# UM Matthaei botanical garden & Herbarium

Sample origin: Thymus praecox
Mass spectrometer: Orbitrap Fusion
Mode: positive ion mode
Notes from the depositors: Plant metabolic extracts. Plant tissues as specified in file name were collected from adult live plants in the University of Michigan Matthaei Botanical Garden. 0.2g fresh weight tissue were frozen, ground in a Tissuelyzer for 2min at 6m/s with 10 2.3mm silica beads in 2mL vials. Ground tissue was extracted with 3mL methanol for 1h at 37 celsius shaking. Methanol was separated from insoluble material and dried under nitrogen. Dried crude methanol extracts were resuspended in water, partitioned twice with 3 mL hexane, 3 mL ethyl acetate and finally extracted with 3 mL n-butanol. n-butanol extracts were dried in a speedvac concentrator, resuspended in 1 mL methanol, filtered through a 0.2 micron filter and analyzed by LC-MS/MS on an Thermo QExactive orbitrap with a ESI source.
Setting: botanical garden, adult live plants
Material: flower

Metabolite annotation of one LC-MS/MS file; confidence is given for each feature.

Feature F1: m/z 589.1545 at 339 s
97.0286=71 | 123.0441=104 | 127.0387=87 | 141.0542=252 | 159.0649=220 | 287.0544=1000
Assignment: Best ion formula, uncertain: C28H29O14+. (p = 0.76).
Annotated peaks: 287.0544 = C15H11O6+; 159.0649 = C7H11O4+; 141.0542 = C7H9O3+; 127.0387 = C6H7O3+; 123.0441 = C7H7O2+; 97.0286 = C5H5O2+

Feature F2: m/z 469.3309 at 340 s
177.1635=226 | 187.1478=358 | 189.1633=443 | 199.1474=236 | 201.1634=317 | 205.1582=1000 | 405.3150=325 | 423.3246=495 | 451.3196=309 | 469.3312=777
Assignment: The ion is C30H45O4+. Class: Prenol lipids. (p = 1.00).
Annotated peaks: 469.3312 = C30H45O4+ (precursor); 451.3196 = C30H43O3+ (loss of H2O); 423.3246 = C29H43O2+ (loss of CH2O2); 405.3150 = C29H41O+ (loss of CH2O2 + H2O); 205.1582 = C14H21O+; 201.1634 = C15H21+; 199.1474 = C15H19+; 189.1633 = C14H21+; 187.1478 = C14H19+; 177.1635 = C13H21+

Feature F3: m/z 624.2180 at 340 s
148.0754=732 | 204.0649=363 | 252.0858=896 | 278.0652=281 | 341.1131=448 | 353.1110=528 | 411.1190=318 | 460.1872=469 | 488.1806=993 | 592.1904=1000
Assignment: Likely formula C31H33N3O11 ([M+H]+, ion C31H34N3O11+). Class: Carboxylic acids and derivatives. (p = 0.97).
Annotated peaks: 592.1904 = C30H30N3O10+ (loss of CH4O); 488.1806 = C27H26N3O6+ (loss of C4H8O5); 460.1872 = C26H26N3O5+ (loss of C5H8O6); 411.1190 = C21H19N2O7+; 341.1131 = C18H17N2O5+; 278.0652 = C13H12NO6+; 252.0858 = C12H14NO5+; 204.0649 = C11H10NO3+; 148.0754 = C9H10NO+

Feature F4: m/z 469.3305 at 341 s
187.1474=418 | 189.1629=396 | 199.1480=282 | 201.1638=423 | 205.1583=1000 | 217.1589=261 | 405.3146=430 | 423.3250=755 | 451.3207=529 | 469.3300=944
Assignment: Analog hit: Hederagenin | CC1(C)CCC2(C(=O)O)CCC3(C)C(=CCC4C5(C)CCC(O)C(C)(CO)C5CCC43C)C2C1 | [M+H]+ | delta -4.0313 | -H4. Likely C30H44O4, observed as [M+H]+. The formula is firmer than the structure.
Annotated peaks: 469.3300 = C30H45O4+ (precursor); 451.3207 = C30H43O3+ (loss of H2O); 423.3250 = C29H43O2+ (loss of CH2O2); 405.3146 = C29H41O+ (loss of CH2O2 + H2O); 217.1589 = C15H21O+; 205.1583 = C14H21O+; 201.1638 = C15H21+; 199.1480 = C15H19+; 189.1629 = C14H21+; 187.1474 = C14H19+

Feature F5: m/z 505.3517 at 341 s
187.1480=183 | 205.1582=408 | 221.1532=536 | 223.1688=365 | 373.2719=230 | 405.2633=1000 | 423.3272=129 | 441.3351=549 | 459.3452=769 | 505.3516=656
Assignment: Likely formula C30H48O6 ([M+H]+, ion C30H49O6+). (p = 0.86).
Annotated peaks: 505.3516 = C30H49O6+ (precursor); 459.3452 = C29H47O4+ (loss of CH2O2); 441.3351 = C29H45O3+ (loss of CH2O2 + H2O); 423.3272 = C29H43O2+ (loss of CH6O4); 405.2633 = C24H37O5+ (loss of C6H12O); 373.2719 = C24H37O3+ (loss of C6H12O3); 223.1688 = C14H23O2+; 221.1532 = C14H21O2+; 205.1582 = C14H21O+; 187.1480 = C14H19+

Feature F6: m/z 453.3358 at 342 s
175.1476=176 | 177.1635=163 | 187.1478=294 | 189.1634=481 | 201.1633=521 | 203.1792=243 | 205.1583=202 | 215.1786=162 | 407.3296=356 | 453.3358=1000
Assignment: The ion is C30H45O3+. Class: Prenol lipids. (p = 1.00).
Annotated peaks: 453.3358 = C30H45O3+ (precursor); 407.3296 = C29H43O+ (loss of CH2O2); 215.1786 = C16H23+; 205.1583 = C14H21O+; 203.1792 = C15H23+; 201.1633 = C15H21+; 189.1634 = C14H21+; 187.1478 = C14H19+; 177.1635 = C13H21+; 175.1476 = C13H19+

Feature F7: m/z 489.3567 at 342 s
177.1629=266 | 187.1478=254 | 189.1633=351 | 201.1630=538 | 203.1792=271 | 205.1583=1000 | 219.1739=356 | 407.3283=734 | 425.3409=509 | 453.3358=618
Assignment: The ion is C30H49O5+. Class: Prenol lipids. (p = 1.00).
Annotated peaks: 453.3358 = C30H45O3+ (loss of 2 H2O); 425.3409 = C29H45O2+ (loss of CH2O2 + H2O); 219.1739 = C15H23O+; 205.1583 = C14H21O+; 203.1792 = C15H23+; 201.1630 = C15H21+; 189.1633 = C14H21+; 187.1478 = C14H19+; 177.1629 = C13H21+

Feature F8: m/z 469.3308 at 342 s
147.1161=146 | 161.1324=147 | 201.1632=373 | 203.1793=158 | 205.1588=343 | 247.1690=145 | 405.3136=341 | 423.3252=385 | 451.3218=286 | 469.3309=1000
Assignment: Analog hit: Hederagenin | CC1(C)CCC2(C(=O)O)CCC3(C)C(=CCC4C5(C)CCC(O)C(C)(CO)C5CCC43C)C2C1 | [M+H]+ | delta -4.0313 | -H4. Ion C30H45O4+, neutral C30H44O4. Treat the relationship as a lead only.
Annotated peaks: 469.3309 = C30H45O4+ (precursor); 451.3218 = C30H43O3+ (loss of H2O); 423.3252 = C29H43O2+ (loss of CH2O2); 405.3136 = C29H41O+ (loss of CH2O2 + H2O); 247.1690 = C16H23O2+; 205.1588 = C14H21O+; 203.1793 = C15H23+; 201.1632 = C15H21+; 161.1324 = C12H17+; 147.1161 = C11H15+

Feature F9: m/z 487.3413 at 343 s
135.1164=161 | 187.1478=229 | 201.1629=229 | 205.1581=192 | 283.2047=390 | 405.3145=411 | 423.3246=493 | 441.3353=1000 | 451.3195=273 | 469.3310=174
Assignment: Likely formula C30H46O5 ([M+H]+, ion C30H47O5+). (p = 0.94).
Annotated peaks: 469.3310 = C30H45O4+ (loss of H2O); 451.3195 = C30H43O3+ (loss of 2 H2O); 441.3353 = C29H45O3+ (loss of CH2O2); 423.3246 = C29H43O2+ (loss of CH2O2 + H2O); 405.3145 = C29H41O+ (loss of CH6O4); 283.2047 = C20H27O+; 205.1581 = C14H21O+; 201.1629 = C15H21+; 187.1478 = C14H19+; 135.1164 = C10H15+

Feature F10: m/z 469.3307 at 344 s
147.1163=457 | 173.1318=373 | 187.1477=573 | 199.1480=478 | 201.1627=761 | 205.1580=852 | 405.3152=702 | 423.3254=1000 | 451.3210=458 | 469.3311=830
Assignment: The ion is C30H45O4+. Class: Prenol lipids. (p = 1.00).
Annotated peaks: 469.3311 = C30H45O4+ (precursor); 451.3210 = C30H43O3+ (loss of H2O); 423.3254 = C29H43O2+ (loss of CH2O2); 405.3152 = C29H41O+ (loss of CH2O2 + H2O); 205.1580 = C14H21O+; 201.1627 = C15H21+; 199.1480 = C15H19+; 187.1477 = C14H19+; 173.1318 = C13H17+; 147.1163 = C11H15+

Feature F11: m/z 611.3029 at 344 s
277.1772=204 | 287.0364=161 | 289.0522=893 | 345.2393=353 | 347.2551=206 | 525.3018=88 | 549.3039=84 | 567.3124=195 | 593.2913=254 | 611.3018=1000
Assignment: Likely formula C29H48O12 ([M+Na]+, ion C29H48NaO12+). Class: Prenol lipids. (p = 0.95).
Annotated peaks: 611.3018 = C29H48NaO12+ (precursor); 593.2913 = C29H46NaO11+ (loss of H2O); 567.3124 = C28H48NaO10+ (loss of CO2); 549.3039 = C28H46NaO9+ (loss of CH2O3); 525.3018 = C26H46NaO9+ (loss of C3H2O3); 347.2551 = C20H36NaO3+; 345.2393 = C20H34NaO3+; 289.0522 = C9H14NaO9+; 287.0364 = C9H12NaO9+; 277.1772 = C15H26NaO3+

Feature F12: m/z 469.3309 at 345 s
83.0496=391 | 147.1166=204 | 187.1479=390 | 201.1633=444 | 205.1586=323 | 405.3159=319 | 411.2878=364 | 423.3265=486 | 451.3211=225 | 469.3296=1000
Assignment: The ion is C30H45O4+. Class: Prenol lipids. (p = 1.00).
Annotated peaks: 469.3296 = C30H45O4+ (precursor); 451.3211 = C30H43O3+ (loss of H2O); 423.3265 = C29H43O2+ (loss of CH2O2); 411.2878 = C27H39O3+ (loss of C3H6O); 405.3159 = C29H41O+ (loss of CH2O2 + H2O); 205.1586 = C14H21O+; 201.1633 = C15H21+; 187.1479 = C14H19+; 147.1166 = C11H15+; 83.0496 = C5H7O+

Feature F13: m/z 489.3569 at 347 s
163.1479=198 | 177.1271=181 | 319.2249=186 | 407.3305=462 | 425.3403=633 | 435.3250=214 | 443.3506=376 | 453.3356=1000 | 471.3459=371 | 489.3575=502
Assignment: The ion is C30H49O5+. Class: Prenol lipids. (p = 1.00).
Annotated peaks: 489.3575 = C30H49O5+ (precursor); 471.3459 = C30H47O4+ (loss of H2O); 453.3356 = C30H45O3+ (loss of 2 H2O); 443.3506 = C29H47O3+ (loss of CH2O2); 435.3250 = C30H43O2+ (loss of 3 H2O); 425.3403 = C29H45O2+ (loss of CH2O2 + H2O); 407.3305 = C29H43O+ (loss of CH6O4); 319.2249 = C20H31O3+ (loss of C10H18O2); 177.1271 = C12H17O+; 163.1479 = C12H19+

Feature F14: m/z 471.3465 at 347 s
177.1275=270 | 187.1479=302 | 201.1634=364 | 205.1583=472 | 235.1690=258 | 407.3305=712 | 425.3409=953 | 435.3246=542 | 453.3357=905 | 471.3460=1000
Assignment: The ion is C30H47O4+. Class: Prenol lipids. (p = 0.99).
Annotated peaks: 471.3460 = C30H47O4+ (precursor); 453.3357 = C30H45O3+ (loss of H2O); 435.3246 = C30H43O2+ (loss of 2 H2O); 425.3409 = C29H45O2+ (loss of CH2O2); 407.3305 = C29H43O+ (loss of CH2O2 + H2O); 235.1690 = C15H23O2+; 205.1583 = C14H21O+; 201.1634 = C15H21+; 187.1479 = C14H19+; 177.1275 = C12H17O+

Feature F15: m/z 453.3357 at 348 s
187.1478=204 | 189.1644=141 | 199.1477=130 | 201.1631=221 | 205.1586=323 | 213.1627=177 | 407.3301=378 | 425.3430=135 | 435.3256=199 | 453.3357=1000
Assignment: The ion is C30H45O3+. Class: Prenol lipids. (p = 1.00).
Annotated peaks: 453.3357 = C30H45O3+ (precursor); 435.3256 = C30H43O2+ (loss of H2O); 425.3430 = C29H45O2+ (loss of CO); 407.3301 = C29H43O+ (loss of CH2O2); 213.1627 = C16H21+; 205.1586 = C14H21O+; 201.1631 = C15H21+; 199.1477 = C15H19+; 189.1644 = C14H21+; 187.1478 = C14H19+

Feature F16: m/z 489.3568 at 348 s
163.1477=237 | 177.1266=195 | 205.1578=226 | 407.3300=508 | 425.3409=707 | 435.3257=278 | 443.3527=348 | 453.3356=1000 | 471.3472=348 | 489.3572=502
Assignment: The ion is C30H49O5+. Class: Prenol lipids. (p = 1.00).
Annotated peaks: 489.3572 = C30H49O5+ (precursor); 471.3472 = C30H47O4+ (loss of H2O); 453.3356 = C30H45O3+ (loss of 2 H2O); 443.3527 = C29H47O3+ (loss of CH2O2); 435.3257 = C30H43O2+ (loss of 3 H2O); 425.3409 = C29H45O2+ (loss of CH2O2 + H2O); 407.3300 = C29H43O+ (loss of CH6O4); 205.1578 = C14H21O+; 177.1266 = C12H17O+; 163.1477 = C12H19+

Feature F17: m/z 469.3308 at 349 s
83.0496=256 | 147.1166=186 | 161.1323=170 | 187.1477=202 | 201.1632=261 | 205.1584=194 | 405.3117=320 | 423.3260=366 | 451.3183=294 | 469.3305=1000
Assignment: The ion is C30H45O4+. Class: Prenol lipids. (p = 1.00).
Annotated peaks: 469.3305 = C30H45O4+ (precursor); 451.3183 = C30H43O3+ (loss of H2O); 423.3260 = C29H43O2+ (loss of CH2O2); 205.1584 = C14H21O+; 201.1632 = C15H21+; 187.1477 = C14H19+; 161.1323 = C12H17+; 147.1166 = C11H15+; 83.0496 = C5H7O+

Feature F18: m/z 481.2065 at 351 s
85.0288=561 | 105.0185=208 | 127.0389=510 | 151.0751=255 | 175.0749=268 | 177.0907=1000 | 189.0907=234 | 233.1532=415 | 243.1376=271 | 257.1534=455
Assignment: Likely formula C24H32O10 ([M+H]+, ion C24H33O10+). (p = 0.92).
Annotated peaks: 257.1534 = C17H21O2+; 243.1376 = C16H19O2+; 233.1532 = C15H21O2+; 189.0907 = C12H13O2+; 177.0907 = C11H13O2+; 175.0749 = C11H11O2+; 151.0751 = C9H11O2+; 127.0389 = C6H7O3+; 105.0185 = C3H5O4+; 85.0288 = C4H5O2+

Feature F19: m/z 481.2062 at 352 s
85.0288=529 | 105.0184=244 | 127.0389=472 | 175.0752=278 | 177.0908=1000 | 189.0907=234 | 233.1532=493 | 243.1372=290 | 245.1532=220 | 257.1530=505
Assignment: Likely formula C24H32O10 ([M+H]+, ion C24H33O10+). (p = 0.92).
Annotated peaks: 257.1530 = C17H21O2+; 245.1532 = C16H21O2+; 243.1372 = C16H19O2+; 233.1532 = C15H21O2+; 189.0907 = C12H13O2+; 177.0908 = C11H13O2+; 175.0752 = C11H11O2+; 127.0389 = C6H7O3+; 105.0184 = C3H5O4+; 85.0288 = C4H5O2+

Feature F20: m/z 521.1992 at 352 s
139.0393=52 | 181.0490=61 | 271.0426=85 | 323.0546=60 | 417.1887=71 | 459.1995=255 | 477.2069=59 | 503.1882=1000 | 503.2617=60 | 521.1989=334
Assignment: Likely formula C24H34O11 ([M+Na]+, ion C24H34NaO11+). Class: Prenol lipids. (p = 0.95).
Annotated peaks: 521.1989 = C24H34NaO11+ (precursor); 503.1882 = C24H32NaO10+ (loss of H2O); 477.2069 = C23H34NaO9+ (loss of CO2); 459.1995 = C23H32NaO8+ (loss of CH2O3); 271.0426 = C9H12NaO8+; 181.0490 = C9H9O4+; 139.0393 = C7H7O3+

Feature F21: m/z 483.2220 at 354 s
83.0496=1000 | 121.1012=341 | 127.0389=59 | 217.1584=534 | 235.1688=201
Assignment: The ion is C24H35O10+. (p = 0.90).
Annotated peaks: 235.1688 = C15H23O2+; 217.1584 = C15H21O+; 127.0389 = C6H7O3+; 121.1012 = C9H13+; 83.0496 = C5H7O+

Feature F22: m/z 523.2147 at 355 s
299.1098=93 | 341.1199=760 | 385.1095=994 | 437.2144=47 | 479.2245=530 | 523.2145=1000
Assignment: Likely formula C24H36O11 ([M+Na]+, ion C24H36NaO11+). (p = 0.91).
Annotated peaks: 523.2145 = C24H36NaO11+ (precursor); 479.2245 = C23H36NaO9+ (loss of CO2); 437.2144 = C21H34NaO8+ (loss of C3H2O3); 385.1095 = C15H22NaO10+ (loss of C9H14O); 341.1199 = C14H22NaO8+ (loss of C10H14O3); 299.1098 = C12H20NaO7+

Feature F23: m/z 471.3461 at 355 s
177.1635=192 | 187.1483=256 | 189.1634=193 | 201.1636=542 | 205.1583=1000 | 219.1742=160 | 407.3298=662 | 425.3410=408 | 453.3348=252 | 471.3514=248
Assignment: The ion is C30H47O4+. Class: Prenol lipids. (p = 1.00).
Annotated peaks: 471.3514 = C30H47O4+ (precursor); 453.3348 = C30H45O3+ (loss of H2O); 425.3410 = C29H45O2+ (loss of CH2O2); 407.3298 = C29H43O+ (loss of CH2O2 + H2O); 219.1742 = C15H23O+; 205.1583 = C14H21O+; 201.1636 = C15H21+; 189.1634 = C14H21+; 187.1483 = C14H19+; 177.1635 = C13H21+

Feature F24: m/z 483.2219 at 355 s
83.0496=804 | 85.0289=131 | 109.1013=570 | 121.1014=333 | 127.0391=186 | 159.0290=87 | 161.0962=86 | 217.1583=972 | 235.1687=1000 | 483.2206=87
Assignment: The ion is C24H35O10+. (p = 0.90).
Annotated peaks: 483.2206 = C24H35O10+ (precursor); 235.1687 = C15H23O2+; 217.1583 = C15H21O+; 161.0962 = C11H13O+; 159.0290 = C6H7O5+; 127.0391 = C6H7O3+; 121.1014 = C9H13+; 109.1013 = C8H13+; 85.0289 = C4H5O2+; 83.0496 = C5H7O+

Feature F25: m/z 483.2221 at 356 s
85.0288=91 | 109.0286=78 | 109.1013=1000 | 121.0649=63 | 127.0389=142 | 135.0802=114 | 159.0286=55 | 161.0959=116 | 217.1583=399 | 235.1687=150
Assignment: The ion is C24H35O10+. Class: Prenol lipids. (p = 0.97).
Annotated peaks: 235.1687 = C15H23O2+; 217.1583 = C15H21O+; 161.0959 = C11H13O+; 159.0286 = C6H7O5+; 135.0802 = C9H11O+; 127.0389 = C6H7O3+; 121.0649 = C8H9O+; 109.1013 = C8H13+; 109.0286 = C6H5O2+; 85.0288 = C4H5O2+

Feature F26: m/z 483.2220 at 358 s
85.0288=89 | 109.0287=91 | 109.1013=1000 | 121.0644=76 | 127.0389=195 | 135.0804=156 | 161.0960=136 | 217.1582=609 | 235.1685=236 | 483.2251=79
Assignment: The ion is C24H35O10+. Class: Prenol lipids. (p = 0.97).
Annotated peaks: 483.2251 = C24H35O10+ (precursor); 235.1685 = C15H23O2+; 217.1582 = C15H21O+; 161.0960 = C11H13O+; 135.0804 = C9H11O+; 127.0389 = C6H7O3+; 121.0644 = C8H9O+; 109.1013 = C8H13+; 109.0287 = C6H5O2+; 85.0288 = C4H5O2+

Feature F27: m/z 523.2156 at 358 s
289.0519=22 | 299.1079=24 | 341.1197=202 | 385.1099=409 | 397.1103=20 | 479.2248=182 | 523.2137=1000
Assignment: Likely formula C24H36O11 ([M+Na]+, ion C24H36NaO11+). (p = 0.91).
Annotated peaks: 523.2137 = C24H36NaO11+ (precursor); 479.2248 = C23H36NaO9+ (loss of CO2); 397.1103 = C16H22NaO10+ (loss of C8H14O); 385.1099 = C15H22NaO10+ (loss of C9H14O); 341.1197 = C14H22NaO8+ (loss of C10H14O3); 289.0519 = C9H14NaO9+

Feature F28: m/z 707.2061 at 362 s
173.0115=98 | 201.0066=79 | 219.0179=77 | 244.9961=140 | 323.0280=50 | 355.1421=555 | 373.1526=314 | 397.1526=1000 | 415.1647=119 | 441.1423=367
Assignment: No confident match or formula.

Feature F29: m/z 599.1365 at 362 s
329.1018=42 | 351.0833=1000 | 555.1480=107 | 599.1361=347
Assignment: Likely formula C27H28O14 ([M+Na]+, ion C27H28NaO14+). (p = 0.99).
Annotated peaks: 599.1361 = C27H28NaO14+ (precursor); 555.1480 = C26H28NaO12+ (loss of CO2); 351.0833 = C18H16NaO6+; 329.1018 = C18H17O6+

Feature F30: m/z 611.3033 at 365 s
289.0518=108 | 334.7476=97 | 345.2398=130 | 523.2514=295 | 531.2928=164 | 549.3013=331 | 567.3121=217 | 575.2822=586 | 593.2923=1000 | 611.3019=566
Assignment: Likely formula C29H48O12 ([M+Na]+, ion C29H48NaO12+). Class: Prenol lipids. (p = 0.96).
Annotated peaks: 611.3019 = C29H48NaO12+ (precursor); 593.2923 = C29H46NaO11+ (loss of H2O); 567.3121 = C28H48NaO10+ (loss of CO2); 549.3013 = C28H46NaO9+ (loss of CH2O3); 531.2928 = C28H44NaO8+ (loss of CH4O4); 345.2398 = C20H34NaO3+; 289.0518 = C9H14NaO9+

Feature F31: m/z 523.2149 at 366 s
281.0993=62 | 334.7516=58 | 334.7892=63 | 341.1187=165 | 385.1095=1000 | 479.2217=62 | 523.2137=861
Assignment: Likely formula C24H36O11 ([M+Na]+, ion C24H36NaO11+). (p = 0.93).
Annotated peaks: 523.2137 = C24H36NaO11+ (precursor); 385.1095 = C15H22NaO10+ (loss of C9H14O); 341.1187 = C14H22NaO8+ (loss of C10H14O3); 281.0993 = C12H18NaO6+

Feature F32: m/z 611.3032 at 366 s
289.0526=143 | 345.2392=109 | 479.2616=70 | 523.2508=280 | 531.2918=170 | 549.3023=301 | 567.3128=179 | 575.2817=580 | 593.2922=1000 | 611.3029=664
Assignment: Likely formula C29H48O12 ([M+Na]+, ion C29H48NaO12+). Class: Prenol lipids. (p = 0.96).
Annotated peaks: 611.3029 = C29H48NaO12+ (precursor); 593.2922 = C29H46NaO11+ (loss of H2O); 567.3128 = C28H48NaO10+ (loss of CO2); 549.3023 = C28H46NaO9+ (loss of CH2O3); 531.2918 = C28H44NaO8+ (loss of CH4O4); 479.2616 = C24H40NaO8+ (loss of C5H8O4); 345.2392 = C20H34NaO3+; 289.0526 = C9H14NaO9+

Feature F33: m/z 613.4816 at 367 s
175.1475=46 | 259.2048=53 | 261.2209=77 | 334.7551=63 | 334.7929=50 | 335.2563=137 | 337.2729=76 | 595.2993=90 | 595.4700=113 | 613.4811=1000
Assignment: Likely formula C39H64O5 ([M+H]+, ion C39H65O5+). Class: Glycerolipids. (p = 1.00).
Annotated peaks: 613.4811 = C39H65O5+ (precursor); 595.4700 = C39H63O4+ (loss of H2O); 337.2729 = C21H37O3+; 335.2563 = C21H35O3+; 261.2209 = C18H29O+; 259.2048 = C18H27O+; 175.1475 = C13H19+

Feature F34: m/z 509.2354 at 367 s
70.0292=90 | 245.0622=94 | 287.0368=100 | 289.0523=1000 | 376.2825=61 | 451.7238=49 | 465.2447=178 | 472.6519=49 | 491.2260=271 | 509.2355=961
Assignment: Likely formula C24H38O10 ([M+Na]+, ion C24H38NaO10+). (p = 0.96).
Annotated peaks: 509.2355 = C24H38NaO10+ (precursor); 491.2260 = C24H36NaO9+ (loss of H2O); 465.2447 = C23H38NaO8+ (loss of CO2); 289.0523 = C9H14NaO9+; 287.0368 = C9H12NaO9+; 245.0622 = C8H14NaO7+

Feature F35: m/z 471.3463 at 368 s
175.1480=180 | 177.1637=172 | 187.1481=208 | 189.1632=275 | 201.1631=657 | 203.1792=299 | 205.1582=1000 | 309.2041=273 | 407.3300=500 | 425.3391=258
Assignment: The ion is C30H47O4+. Class: Prenol lipids. (p = 1.00).
Annotated peaks: 425.3391 = C29H45O2+ (loss of CH2O2); 407.3300 = C29H43O+ (loss of CH2O2 + H2O); 205.1582 = C14H21O+; 203.1792 = C15H23+; 201.1631 = C15H21+; 189.1632 = C14H21+; 187.1481 = C14H19+; 177.1637 = C13H21+; 175.1480 = C13H19+

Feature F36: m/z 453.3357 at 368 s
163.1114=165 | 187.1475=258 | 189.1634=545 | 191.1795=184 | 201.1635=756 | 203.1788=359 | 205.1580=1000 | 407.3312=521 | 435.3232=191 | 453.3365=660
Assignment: The ion is C30H45O3+. Class: Prenol lipids. (p = 1.00).
Annotated peaks: 453.3365 = C30H45O3+ (precursor); 435.3232 = C30H43O2+ (loss of H2O); 407.3312 = C29H43O+ (loss of CH2O2); 205.1580 = C14H21O+; 203.1788 = C15H23+; 201.1635 = C15H21+; 191.1795 = C14H23+; 189.1634 = C14H21+; 187.1475 = C14H19+; 163.1114 = C11H15O+

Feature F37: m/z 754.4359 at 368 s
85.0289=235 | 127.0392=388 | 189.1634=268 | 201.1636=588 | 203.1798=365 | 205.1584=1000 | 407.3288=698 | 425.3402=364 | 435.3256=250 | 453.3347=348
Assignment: Likely formula C39H60O13 ([M+NH4]+, ion C39H64NO13+). Class: Prenol lipids. (p = 0.98).
Annotated peaks: 453.3347 = C30H45O3+; 435.3256 = C30H43O2+; 425.3402 = C29H45O2+; 407.3288 = C29H43O+; 205.1584 = C14H21O+; 203.1798 = C15H23+; 201.1636 = C15H21+; 189.1634 = C14H21+; 127.0392 = C6H7O3+; 85.0289 = C4H5O2+

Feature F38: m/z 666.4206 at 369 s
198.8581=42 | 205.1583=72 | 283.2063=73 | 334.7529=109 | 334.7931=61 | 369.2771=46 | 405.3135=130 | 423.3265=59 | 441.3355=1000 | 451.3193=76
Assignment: Unknown.
